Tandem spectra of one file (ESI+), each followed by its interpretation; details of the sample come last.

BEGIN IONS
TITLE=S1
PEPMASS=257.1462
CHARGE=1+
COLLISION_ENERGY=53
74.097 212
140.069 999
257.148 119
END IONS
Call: Ion formula C10H22N2NaO4+; adduct and structure open. RT 10.1 min.
Assigned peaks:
- 74.097 = C4H12N+
- 140.069 = C5H11NNaO2+
- 257.148 = precursor

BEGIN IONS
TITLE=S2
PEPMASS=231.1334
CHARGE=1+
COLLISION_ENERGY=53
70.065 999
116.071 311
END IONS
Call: Ion formula C10H19N2O4+; adduct and structure open. Likely class: Carboxylic acids and derivatives. RT 10.3 min.
Ranked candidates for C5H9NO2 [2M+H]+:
- Proline, O=C(O)C1CCCN1 (30%)
- something else (70%)
Assigned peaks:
- 70.065 = C4H8N+
- 116.071 = C5H10NO2+

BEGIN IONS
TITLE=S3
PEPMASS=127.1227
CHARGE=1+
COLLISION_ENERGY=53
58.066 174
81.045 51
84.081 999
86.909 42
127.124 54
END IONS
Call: C7H15N2+; most likely C7H14N2 as [M+H]+. No structure assigned. RT 10.5 min.
Assigned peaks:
- 58.066 = C3H8N+ loss of C4H7N
- 84.081 = C5H10N+ loss of C2H5N
- 127.124 = precursor

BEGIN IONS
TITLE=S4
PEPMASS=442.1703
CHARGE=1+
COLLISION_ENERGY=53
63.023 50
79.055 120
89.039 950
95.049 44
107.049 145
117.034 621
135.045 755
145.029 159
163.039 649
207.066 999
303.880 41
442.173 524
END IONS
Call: C20H28NO10+; most likely C20H28NO10 as [M]+. No structure assigned. RT 10.9 min.
Ranked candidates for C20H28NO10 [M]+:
- C[N+](C)(C)CCOC(=O)C=Cc1ccc(OC2OC(C(=O)O)C(O)C(O)C2O)c(O)c1 (in silico) (14%)
- C[N+](C)(C)CCOC(=O)C=Cc1ccc(O)c(OC2OC(C(=O)O)C(O)C(O)C2O)c1 (in silico) (6%)
- something else (80%)
Assigned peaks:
- 63.023 = C5H3+
- 79.055 = C6H7+
- 89.039 = C7H5+
- 95.049 = C6H7O+
- 107.049 = C7H7O+
- 117.034 = C8H5O+
- 135.045 = C8H7O2+
- 145.029 = C9H5O2+
- 163.039 = C9H7O3+
- 207.066 = C11H11O4+
- 442.173 = precursor

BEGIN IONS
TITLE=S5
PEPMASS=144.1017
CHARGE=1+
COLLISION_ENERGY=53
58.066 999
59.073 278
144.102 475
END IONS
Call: Ion formula C7H14NO2+; adduct and structure open. RT 11.5 min.
Ranked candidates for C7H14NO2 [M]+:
- trimethyl-(2-oxooxolan-3-yl)azanium, C[N+](C)(C)C1CCOC1=O (15%)
- 4-(trimethylammonio)but-2-enoate, C[N+](C)(C)CC=CC(=O)O (7%)
- something else (78%)
Assigned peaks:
- 58.066 = C3H8N+ loss of C4H6O2
- 144.102 = precursor

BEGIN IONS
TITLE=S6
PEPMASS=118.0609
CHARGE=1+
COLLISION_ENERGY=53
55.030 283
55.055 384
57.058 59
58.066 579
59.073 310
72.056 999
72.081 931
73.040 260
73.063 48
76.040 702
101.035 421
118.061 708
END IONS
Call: C3H8N3O2+; most likely C3H7N3O2 as [M+H]+. No structure assigned. Likely class: Carboxylic acids and derivatives. RT 11.7 min.
Assigned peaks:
- 55.030 = C2H3N2+ loss of CH5NO2
- 73.040 = C2H5N2O+ loss of CH3NO
- 76.040 = C2H6NO2+ loss of CH2N2
- 101.035 = C3H5N2O2+ loss of NH3
- 118.061 = precursor

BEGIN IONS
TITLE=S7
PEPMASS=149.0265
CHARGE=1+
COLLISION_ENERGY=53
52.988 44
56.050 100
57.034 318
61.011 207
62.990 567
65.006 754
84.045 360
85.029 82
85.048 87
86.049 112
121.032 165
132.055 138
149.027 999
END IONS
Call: Ion formula C5H9O3S+; adduct and structure open. RT 12.1 min.
Assigned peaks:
- 57.034 = C3H5O+ loss of C2H4O2S
- 61.011 = C2H5S+ loss of C3H4O3
- 62.990 = CH3OS+ loss of C4H6O2
- 65.006 = CH5OS+ loss of C4H4O2
- 85.029 = C4H5O2+ loss of CH4OS
- 121.032 = C4H9O2S+ loss of CO
- 149.027 = precursor

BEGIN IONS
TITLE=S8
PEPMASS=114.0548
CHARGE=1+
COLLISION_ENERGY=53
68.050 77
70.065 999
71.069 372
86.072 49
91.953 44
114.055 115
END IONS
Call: C5H8NO2+; most likely C5H7NO2 as [M+H]+. No structure assigned. RT 12.8 min.
Ranked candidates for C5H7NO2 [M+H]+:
- 3,4-Dihydro-2H-pyrrole-5-carboxylic acid, O=C(O)C1=NCCC1 (24%)
- 6-oxa-1-azabicyclo[3.2.0]heptan-7-one, O=C1OC2CCCN12 (5%)
- something else (71%)
Assigned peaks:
- 68.050 = C4H6N+ loss of CH2O2
- 70.065 = C4H8N+ loss of CO2
- 114.055 = precursor

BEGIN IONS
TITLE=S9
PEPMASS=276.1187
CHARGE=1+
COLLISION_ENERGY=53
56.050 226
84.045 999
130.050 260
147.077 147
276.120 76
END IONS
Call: Level 3: C10H17N3O6 | [M+H]+ | gamma-Glutamylglutamine or isomer | OC(=O)C(N)CCC(=O)NC(CCC(N)=O)C(=O)O Alternative with the same formula: Glu-Gln (NC(=O)CCC(NC(=O)C(N)CCC(=O)O)C(=O)O). Class: Organic acids and derivatives / Carboxylic acids and derivatives. RT 13.0 min.
Assigned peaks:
- 84.045 = C4H6NO+
- 130.050 = C5H8NO3+
- 147.077 = C5H11N2O3+
- 276.120 = precursor

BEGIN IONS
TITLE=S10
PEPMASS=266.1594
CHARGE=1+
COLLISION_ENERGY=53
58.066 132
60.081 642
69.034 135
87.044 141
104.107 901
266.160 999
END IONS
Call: Ion formula C11H24NO6+; adduct and structure open. Likely class: Organooxygen compounds. RT 13.0 min.
Assigned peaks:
- 58.066 = C3H8N+
- 60.081 = C3H10N+
- 69.034 = C4H5O+
- 87.044 = C4H7O2+
- 104.107 = C5H14NO+
- 266.160 = precursor

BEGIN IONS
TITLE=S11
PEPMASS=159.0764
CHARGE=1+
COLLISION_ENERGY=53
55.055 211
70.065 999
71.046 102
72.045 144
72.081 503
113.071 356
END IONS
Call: Ion formula C6H11N2O3+; adduct and structure open. RT 13.0 min.
Assigned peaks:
- 55.055 = C4H7+
- 70.065 = C4H8N+ loss of C2H3NO3
- 72.045 = C3H6NO+ loss of C3H5NO2
- 72.081 = C4H10N+ loss of C2HNO3
- 113.071 = C5H9N2O+ loss of CH2O2

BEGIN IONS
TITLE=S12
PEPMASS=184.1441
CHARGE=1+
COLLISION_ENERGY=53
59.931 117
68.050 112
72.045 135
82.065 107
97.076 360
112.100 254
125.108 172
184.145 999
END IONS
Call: Ion formula C9H18N3O+; adduct and structure open. RT 13.4 min.
Assigned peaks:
- 68.050 = C4H6N+
- 72.045 = C3H6NO+
- 82.065 = C5H8N+
- 97.076 = C5H9N2+ loss of C4H9NO
- 125.108 = C7H13N2+ loss of C2H5NO
- 184.145 = precursor

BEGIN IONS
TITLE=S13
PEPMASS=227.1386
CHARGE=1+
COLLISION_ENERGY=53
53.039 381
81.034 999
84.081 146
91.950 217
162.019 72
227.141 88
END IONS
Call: C11H19N2O3+; most likely C11H18N2O3 as [M+H]+. No structure assigned. Likely class: Carboxylic acids and derivatives. RT 13.5 min.
Ranked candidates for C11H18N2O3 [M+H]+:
- 2-amino-6-(furan-2-ylmethylamino)hexanoic acid, NC(CCCCNCc1ccco1)C(=O)O (44%)
- 6-amino-2-(furan-2-ylmethylamino)hexanoic acid, NCCCCC(NCc1ccco1)C(=O)O (10%)
- N6-(1-Methylcycloprop-2-enecarboxamido)lysine (CpK), CC1(C(=O)NCCCCC(N)C(=O)O)C=C1 (7%)
- something else (39%)
Assigned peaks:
- 53.039 = C4H5+
- 81.034 = C5H5O+
- 84.081 = C5H10N+
- 227.141 = precursor

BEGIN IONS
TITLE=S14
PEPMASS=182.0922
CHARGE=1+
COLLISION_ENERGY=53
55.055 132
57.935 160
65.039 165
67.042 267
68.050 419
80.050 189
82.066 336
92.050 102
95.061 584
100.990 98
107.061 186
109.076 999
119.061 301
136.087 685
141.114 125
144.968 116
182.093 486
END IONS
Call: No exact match. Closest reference: histidine, NC(Cc1c[nH]cn1)C(=O)O ([M+H]+ 156.0768), shifted by +26.0157 (+C2H2). Formula C8H11N3O2, [M+H]+. The link is tentative. RT 13.8 min.
Assigned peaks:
- 68.050 = C4H6N+
- 80.050 = C5H6N+
- 82.066 = C5H8N+
- 92.050 = C6H6N+ loss of C2H6N2O2
- 95.061 = C5H7N2+ loss of C3H5NO2
- 107.061 = C6H7N2+ loss of C2H5NO2
- 109.076 = C6H9N2+ loss of C2H3NO2
- 119.061 = C7H7N2+ loss of CH5NO2
- 136.087 = C7H10N3+ loss of CH2O2
- 182.093 = precursor

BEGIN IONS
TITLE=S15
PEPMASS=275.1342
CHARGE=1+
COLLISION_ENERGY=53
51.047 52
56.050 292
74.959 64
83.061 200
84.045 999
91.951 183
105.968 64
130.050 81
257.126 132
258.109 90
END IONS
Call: C10H19N4O5+; most likely C10H18N4O5 as [M+H]+. No structure assigned. Likely class: Carboxylic acids and derivatives. RT 13.8 min.
Ranked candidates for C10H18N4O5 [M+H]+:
- H-Gln-Gln-OH, NC(=O)CCC(N)C(=O)NC(CCC(N)=O)C(=O)O (17%)
- Glutaminyl-Gamma-glutamate, NC(=O)CCC(N)C(=O)NC(=O)CCC(N)C(=O)O (3%)
- something else (80%)
Assigned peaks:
- 56.050 = C3H6N+
- 83.061 = C4H7N2+
- 84.045 = C4H6NO+
- 130.050 = C5H8NO3+
- 257.126 = C10H17N4O4+ loss of H2O
- 258.109 = C10H16N3O5+ loss of NH3

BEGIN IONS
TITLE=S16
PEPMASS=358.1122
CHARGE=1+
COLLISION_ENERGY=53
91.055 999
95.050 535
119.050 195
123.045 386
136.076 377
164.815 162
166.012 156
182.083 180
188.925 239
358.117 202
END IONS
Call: Ion formula C15H20NO9+; adduct and structure open. Likely class: Carboxylic acids and derivatives. RT 14.0 min.
Assigned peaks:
- 91.055 = C7H7+
- 95.050 = C6H7O+
- 119.050 = C8H7O+
- 123.045 = C7H7O2+
- 136.076 = C8H10NO+
- 182.083 = C9H12NO3+
- 358.117 = precursor

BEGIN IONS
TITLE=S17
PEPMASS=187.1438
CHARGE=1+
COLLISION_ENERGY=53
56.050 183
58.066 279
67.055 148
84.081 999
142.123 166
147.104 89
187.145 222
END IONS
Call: Ion formula C9H19N2O2+; adduct and structure open. RT 14.4 min.
Assigned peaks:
- 56.050 = C3H6N+
- 58.066 = C3H8N+
- 67.055 = C5H7+
- 84.081 = C5H10N+
- 142.123 = C8H16NO+ loss of CH3NO
- 187.145 = precursor

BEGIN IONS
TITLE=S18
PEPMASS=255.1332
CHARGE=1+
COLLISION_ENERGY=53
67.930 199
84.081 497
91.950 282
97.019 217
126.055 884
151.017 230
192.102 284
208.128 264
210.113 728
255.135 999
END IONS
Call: C12H19N2O4+; most likely C12H18N2O4 as [M+H]+. No structure assigned. Likely class: Carboxylic acids and derivatives. RT 14.6 min.
Ranked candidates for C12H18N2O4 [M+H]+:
- Pyridosine, Cc1cc(=O)c(O)cn1CCCCC(N)C(=O)O (30%)
- Cc1c(O)c(=O)ccn1CCCCC(N)C(=O)O (12%)
- Furosine, NC(CCCCNCC(=O)c1ccco1)C(=O)O (3%)
- something else (55%)
Assigned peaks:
- 84.081 = C5H10N+
- 126.055 = C6H8NO2+
- 192.102 = C11H14NO2+ loss of CH5NO2
- 210.113 = C11H16NO3+ loss of CH3NO
- 255.135 = precursor

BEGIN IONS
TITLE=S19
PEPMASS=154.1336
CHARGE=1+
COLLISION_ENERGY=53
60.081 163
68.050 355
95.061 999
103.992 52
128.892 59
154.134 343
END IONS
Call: Ion formula C8H16N3+; adduct and structure open. Possibly formed in the source. RT 14.8 min.
Assigned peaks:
- 60.081 = C3H10N+ loss of C5H6N2
- 68.050 = C4H6N+ loss of C4H10N2
- 95.061 = C5H7N2+ loss of C3H9N
- 154.134 = precursor

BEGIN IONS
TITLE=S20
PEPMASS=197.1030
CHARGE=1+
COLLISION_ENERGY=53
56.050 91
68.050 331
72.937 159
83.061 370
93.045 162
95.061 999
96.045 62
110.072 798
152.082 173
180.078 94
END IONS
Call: C8H13N4O2+; most likely C8H12N4O2 as [M+H]+. No structure assigned. Likely class: Carboxylic acids and derivatives. RT 15.1 min.
Ranked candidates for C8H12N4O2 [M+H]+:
- 2-acetamido-3-(1H-imidazol-5-yl)propanamide, CC(=O)NC(Cc1cnc[nH]1)C(N)=O (43%)
- N-acetyl-2-amino-3-(1H-imidazol-5-yl)propanamide, CC(=O)NC(=O)C(N)Cc1cnc[nH]1 (32%)
- something else (25%)
Assigned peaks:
- 56.050 = C3H6N+
- 68.050 = C4H6N+
- 83.061 = C4H7N2+
- 93.045 = C5H5N2+
- 95.061 = C5H7N2+
- 96.045 = C5H6NO+
- 110.072 = C5H8N3+ loss of C3H5NO2
- 152.082 = C7H10N3O+ loss of CH3NO
- 180.078 = C8H10N3O2+ loss of NH3

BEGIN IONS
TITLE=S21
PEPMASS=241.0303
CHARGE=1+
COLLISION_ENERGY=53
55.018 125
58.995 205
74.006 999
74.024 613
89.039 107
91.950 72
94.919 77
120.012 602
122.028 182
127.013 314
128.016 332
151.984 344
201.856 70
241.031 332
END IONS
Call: Tentative: Cystine (C6H12N2O4S2, [M+H]+), NC(CSSCC(N)C(=O)O)C(=O)O, or a close isomer. (Organic acids and derivatives / Carboxylic acids and derivatives). RT 15.3 min.
Assigned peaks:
- 58.995 = C2H3S+
- 74.006 = C2H4NS+
- 74.024 = C2H4NO2+
- 120.012 = C3H6NO2S+
- 122.028 = C3H8NO2S+
- 151.984 = C3H6NO2S2+ loss of C3H7NO2
- 241.031 = precursor

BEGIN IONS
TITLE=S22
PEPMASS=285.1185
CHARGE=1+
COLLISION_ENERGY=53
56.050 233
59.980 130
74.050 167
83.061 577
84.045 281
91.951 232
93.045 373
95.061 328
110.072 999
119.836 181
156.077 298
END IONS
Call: C11H17N4O5+; most likely C11H16N4O5 as [M+H]+. No structure assigned. Likely class: Carboxylic acids and derivatives. RT 15.4 min.
Ranked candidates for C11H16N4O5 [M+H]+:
- Glutamylhistidine, NC(CCC(=O)O)C(=O)NC(Cc1c[nH]cn1)C(=O)O (22%)
- something else (78%)
Assigned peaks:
- 56.050 = C3H6N+
- 83.061 = C4H7N2+
- 84.045 = C4H6NO+
- 93.045 = C5H5N2+
- 95.061 = C5H7N2+
- 110.072 = C5H8N3+
- 156.077 = C6H10N3O2+

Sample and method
Species: Rattus norvegicus
Mass spectrometer: Thermo Q Exactive Orbitrap
Treatment: fluoxetine
Material: serum
Time: 3 weeks treatment
Dose: 15 mg/kg/day
Health: control (group housed)
This injection: group: Control
Project: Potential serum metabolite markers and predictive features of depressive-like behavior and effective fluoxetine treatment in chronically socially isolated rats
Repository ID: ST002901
